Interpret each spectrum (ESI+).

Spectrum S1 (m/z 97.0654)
- (53.0032,1) [C3HO+]
- (55.0189,3) [C3H3O+]
- (55.0553,7) [C4H7+]
- (56.0505,3)
- (67.0552,4) [C5H7+]
- (69.0344,21) [C4H5O+]
- (69.0708,10) [C5H9+]
- (78.9979,1)
- (79.0187,1)
- (79.0551,15) [C6H7+]
- (95.0500,2)
- (97.0655,100) [C6H9O+ precursor]
ID: Ion formula C6H9O+; adduct and structure open. (p = 1.00). Retention time: 16.7 min.

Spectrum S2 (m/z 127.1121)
- (57.0346,9) [C3H5O+]
- (57.0709,7) [C4H9+]
- (67.0552,34) [C5H7+]
- (69.0709,25) [C5H9+]
- (71.0501,14) [C4H7O+]
- (79.0551,7) [C6H7+]
- (81.0708,40) [C6H9+]
- (83.0500,5) [C5H7O+]
- (85.0656,14) [C5H9O+]
- (99.0810,4) [C6H11O+]
- (109.0291,5)
- (109.0654,18)
- (109.1018,100) [C8H13+]
- (127.1123,7) [C8H15O+ precursor]
ID: Ion formula C8H15O+; adduct and structure open. (p = 1.00). Retention time: 16.7 min.

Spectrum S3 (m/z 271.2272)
- (57.0709,38) [C4H9+]
- (69.0708,60) [C5H9+]
- (81.0708,50) [C6H9+]
- (83.0864,100) [C6H11+]
- (95.0863,49) [C7H11+]
- (97.0656,39) [C6H9O+]
- (107.0863,42) [C8H11+]
- (109.1019,47) [C8H13+]
- (121.1017,37) [C9H13+]
- (123.0811,36) [C8H11O+]
- (123.1174,35) [C9H15+]
- (137.0966,34) [C9H13O+]
- (147.1173,44) [C11H15+]
- (161.1330,46)
ID: Ion formula C16H31O3+; adduct and structure open. (p = 1.00). Retention time: 16.8 min.

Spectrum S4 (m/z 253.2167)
- (69.0708,88) [C5H9+]
- (81.0707,75) [C6H9+]
- (83.0863,100) [C6H11+]
- (95.0862,92) [C7H11+]
- (107.0862,74) [C8H11+]
- (109.1018,99) [C8H13+]
- (121.1018,64) [C9H13+]
- (123.0810,56) [C8H11O+]
- (123.1173,59) [C9H15+]
- (137.0966,67) [C9H13O+]
- (147.1173,77)
- (161.1330,58)
- (167.1073,58) [C10H15O2+]
- (235.1334,49)
ID: Ion formula C16H29O2+; adduct and structure open. (p = 0.99). Retention time: 16.8 min.

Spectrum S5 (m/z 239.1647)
- (67.0552,21) [C5H7+]
- (81.0708,29) [C6H9+]
- (95.0863,33) [C7H11+]
- (97.0656,30) [C6H9O+]
- (99.0812,31) [C6H11O+]
- (109.1019,100) [C8H13+]
- (113.0604,27) [C6H9O2+]
- (119.0862,21) [C9H11+]
- (123.0811,33) [C8H11O+]
- (137.0966,20) [C9H13O+]
- (161.1330,21) [C12H17+]
- (193.1596,57) [C13H21O+]
- (221.1544,49) [C14H21O2+]
- (239.1647,25) [C14H23O3+ precursor]
ID: Ion formula C14H23O3+; adduct and structure open. (p = 1.00). Retention time: 16.8 min.

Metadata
Source given for the study: C57BL/6
Acquired on: Q-Exactive
Study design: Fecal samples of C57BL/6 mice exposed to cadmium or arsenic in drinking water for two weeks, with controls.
Method: nanoLC Q-Exactive positive DDA
Title: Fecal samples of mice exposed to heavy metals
